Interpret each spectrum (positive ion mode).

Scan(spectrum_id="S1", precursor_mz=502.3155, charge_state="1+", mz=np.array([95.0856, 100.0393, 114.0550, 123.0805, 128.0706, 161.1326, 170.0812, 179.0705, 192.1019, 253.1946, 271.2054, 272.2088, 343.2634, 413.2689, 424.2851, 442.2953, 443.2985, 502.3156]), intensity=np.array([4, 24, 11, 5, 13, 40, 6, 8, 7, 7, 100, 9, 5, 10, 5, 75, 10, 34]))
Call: Ion formula C29H44NO6+; adduct and structure open. Likely class: Steroids and steroid derivatives. Confidence 0.99. Retention time: 303 s.
Peak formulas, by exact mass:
502.3156 C29H44NO6+ (precursor)
442.2953 C27H40NO4+ (loss of C2H4O2)
424.2851 C27H38NO3+ (loss of C2H6O3)
413.2689 C26H37O4+ (loss of C3H7NO2)
343.2634 C23H35O2+
271.2054 C19H27O+
253.1946 C19H25+
192.1019 C11H14NO2+
179.0705 C10H11O3+
170.0812 C8H12NO3+
161.1326 C12H17+
128.0706 C6H10NO2+
123.0805 C8H11O+
114.0550 C5H8NO2+
100.0393 C4H6NO2+
95.0856 C7H11+

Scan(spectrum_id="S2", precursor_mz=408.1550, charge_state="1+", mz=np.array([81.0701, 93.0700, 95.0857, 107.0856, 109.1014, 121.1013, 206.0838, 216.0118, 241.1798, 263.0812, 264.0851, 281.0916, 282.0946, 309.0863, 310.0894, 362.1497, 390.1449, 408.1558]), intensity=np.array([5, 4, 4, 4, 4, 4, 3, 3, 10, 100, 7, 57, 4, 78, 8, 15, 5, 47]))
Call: Ion C22H22N3O5+, likely [M+H]+ of C22H21N3O5; structure open. Confidence 0.93. Retention time: 294 s.
Peak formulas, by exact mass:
408.1558 C22H22N3O5+ (precursor)
390.1449 C22H20N3O4+ (loss of H2O)
362.1497 C21H20N3O3+ (loss of CH2O2)
309.0863 C17H13N2O4+ (loss of C5H9NO)
281.0916 C16H13N2O3+
263.0812 C16H11N2O2+
95.0857 C7H11+
81.0701 C6H9+
Chance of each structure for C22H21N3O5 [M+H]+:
CC(C)C(NC(=O)c1cc2c([nH]c3ccccc32)c(-c2ccc(CO)o2)n1)C(=O)O (in silico): 23%
something else: 77%

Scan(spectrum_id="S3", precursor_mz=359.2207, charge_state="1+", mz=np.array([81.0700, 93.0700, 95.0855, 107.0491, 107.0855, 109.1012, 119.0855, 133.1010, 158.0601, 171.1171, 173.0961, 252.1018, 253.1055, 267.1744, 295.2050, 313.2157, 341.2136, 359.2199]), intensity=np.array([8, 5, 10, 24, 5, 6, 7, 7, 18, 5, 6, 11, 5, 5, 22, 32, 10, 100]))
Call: Ion formula C22H31O4+; adduct and structure open. Confidence 0.98. Retention time: 288 s.
Peak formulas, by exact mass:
359.2199 C22H31O4+ (precursor)
313.2157 C21H29O2+ (loss of CH2O2)
295.2050 C21H27O+ (loss of CH2O2 + H2O)
267.1744 C19H23O+ (loss of C3H8O3)
173.0961 C12H13O+
171.1171 C13H15+
119.0855 C9H11+
109.1012 C8H13+
107.0855 C8H11+
107.0491 C7H7O+
95.0855 C7H11+
93.0700 C7H9+
81.0700 C6H9+
Chance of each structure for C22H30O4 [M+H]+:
CCC12CCC3C4CCC(=O)C=C4CCC3C1CCC2(OC=O)C(C)=O: 8%
9alpha-hydroxy-3-oxo-23,24-bisnorchola-1,4-dien-22-oate, CC(C(=O)O)C1CCC2C3CCC4=CC(=O)C=CC4(C)C3(O)CCC12C: 3%
something else: 89%

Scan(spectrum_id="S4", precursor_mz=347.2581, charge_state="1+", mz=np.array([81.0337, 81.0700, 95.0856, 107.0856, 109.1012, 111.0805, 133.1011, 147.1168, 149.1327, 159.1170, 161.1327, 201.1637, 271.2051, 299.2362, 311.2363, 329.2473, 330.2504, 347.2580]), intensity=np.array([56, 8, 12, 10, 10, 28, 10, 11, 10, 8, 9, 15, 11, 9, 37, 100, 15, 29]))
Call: Ion C22H35O3+, likely [M+H]+ of C22H34O3; structure open. Confidence 0.84. Retention time: 298 s.
Peak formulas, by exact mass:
347.2580 C22H35O3+ (precursor)
329.2473 C22H33O2+ (loss of H2O)
311.2363 C22H31O+ (loss of 2 H2O)
299.2362 C21H31O+ (loss of CH4O2)
271.2051 C19H27O+ (loss of C3H8O2)
201.1637 C15H21+
161.1327 C12H17+
159.1170 C12H15+
149.1327 C11H17+
147.1168 C11H15+
111.0805 C7H11O+
109.1012 C8H13+
107.0856 C8H11+
95.0856 C7H11+
81.0700 C6H9+
81.0337 C5H5O+

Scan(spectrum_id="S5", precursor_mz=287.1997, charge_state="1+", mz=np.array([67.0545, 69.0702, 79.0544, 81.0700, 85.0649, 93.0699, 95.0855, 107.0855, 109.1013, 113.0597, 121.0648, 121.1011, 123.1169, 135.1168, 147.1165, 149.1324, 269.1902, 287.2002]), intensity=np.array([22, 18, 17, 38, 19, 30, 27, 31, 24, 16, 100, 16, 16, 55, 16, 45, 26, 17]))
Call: Ion C19H27O2+, likely [M+H]+ of C19H26O2; structure open. Confidence 0.91. Retention time: 288 s.
Peak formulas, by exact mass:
287.2002 C19H27O2+ (precursor)
269.1902 C19H25O+ (loss of H2O)
149.1324 C11H17+
147.1165 C11H15+
135.1168 C10H15+
123.1169 C9H15+
121.0648 C8H9O+
113.0597 C6H9O2+
109.1013 C8H13+
107.0855 C8H11+
95.0855 C7H11+
93.0699 C7H9+
85.0649 C5H9O+
81.0700 C6H9+
79.0544 C6H7+
69.0702 C5H9+
67.0545 C5H7+
Chance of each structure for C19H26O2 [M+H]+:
Boldenone, CC12C=CC(=O)C=C1CCC1C2CCC2(C)C(O)CCC12: 11%
CC12CCCC1C1CCC3=CC(=O)C=CC3(CO)C1CC2: 6%
CC12CCC3C(CCC4=CC(=O)C=CC43C)C1CC(O)C2: 4%
CC12C=CC(=O)C=C1CCC1C3CCCC3(CO)CCC12: 4%
something else: 75%

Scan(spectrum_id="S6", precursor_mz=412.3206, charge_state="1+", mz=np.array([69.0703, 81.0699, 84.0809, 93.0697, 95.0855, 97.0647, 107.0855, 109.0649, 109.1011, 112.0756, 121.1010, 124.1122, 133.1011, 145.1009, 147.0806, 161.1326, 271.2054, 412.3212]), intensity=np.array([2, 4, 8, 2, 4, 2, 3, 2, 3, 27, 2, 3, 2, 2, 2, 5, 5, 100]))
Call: Ion formula C27H42NO2+; adduct and structure open. Confidence 1.00. Retention time: 296 s.
Peak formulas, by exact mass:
412.3212 C27H42NO2+ (precursor)
271.2054 C19H27O+
161.1326 C12H17+
147.0806 C10H11O+
145.1009 C11H13+
124.1122 C8H14N+
112.0756 C6H10NO+
109.1011 C8H13+
109.0649 C7H9O+
107.0855 C8H11+
97.0647 C6H9O+
95.0855 C7H11+
93.0697 C7H9+
84.0809 C5H10N+
81.0699 C6H9+
69.0703 C5H9+

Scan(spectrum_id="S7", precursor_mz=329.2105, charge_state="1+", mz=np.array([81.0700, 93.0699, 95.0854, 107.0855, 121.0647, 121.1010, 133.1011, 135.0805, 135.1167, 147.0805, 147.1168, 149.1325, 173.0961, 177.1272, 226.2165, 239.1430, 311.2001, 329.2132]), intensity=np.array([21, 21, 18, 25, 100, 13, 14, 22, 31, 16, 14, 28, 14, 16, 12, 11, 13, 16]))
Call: Ion C21H29O3+, likely [M+H]+ of C21H28O3; structure open. Likely class: Steroids and steroid derivatives. Confidence 0.92. Retention time: 290 s.
Peak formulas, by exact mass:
329.2132 C21H29O3+ (precursor)
311.2001 C21H27O2+ (loss of H2O)
239.1430 C17H19O+ (loss of C4H10O2)
177.1272 C12H17O+
173.0961 C12H13O+
149.1325 C11H17+
147.1168 C11H15+
147.0805 C10H11O+
135.1167 C10H15+
135.0805 C9H11O+
121.0647 C8H9O+
107.0855 C8H11+
95.0854 C7H11+
93.0699 C7H9+
81.0700 C6H9+

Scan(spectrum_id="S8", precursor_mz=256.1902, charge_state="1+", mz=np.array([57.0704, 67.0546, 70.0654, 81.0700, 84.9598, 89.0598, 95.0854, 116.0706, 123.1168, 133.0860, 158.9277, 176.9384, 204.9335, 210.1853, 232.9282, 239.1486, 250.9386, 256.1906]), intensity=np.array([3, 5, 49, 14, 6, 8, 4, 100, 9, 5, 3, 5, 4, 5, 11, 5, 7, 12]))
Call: Level 3: related to the [M+H]+ ion of Leu-C9:0, CCCCCCCCC(=O)NC(CC(C)C)C(=O)O, with -CH4 (-16.0313 Da). So [M+H]+ of C14H25NO3. The formula is firmer than the structure. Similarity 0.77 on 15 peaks. Retention time: 300 s.
Peak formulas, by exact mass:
256.1906 C14H26NO3+ (precursor)
210.1853 C13H24NO+ (loss of CH2O2)
123.1168 C9H15+
116.0706 C5H10NO2+
95.0854 C7H11+
81.0700 C6H9+
70.0654 C4H8N+
67.0546 C5H7+

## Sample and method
Organism or sample type: Homo sapiens
Acquired on: Q Exactive
Study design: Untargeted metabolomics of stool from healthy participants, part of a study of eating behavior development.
Material: stool
Extract: ethanol-water (9:1)
Method: C18 RP-UHPLC, Q Exactive, positive mode
Clinical group: healthy
Data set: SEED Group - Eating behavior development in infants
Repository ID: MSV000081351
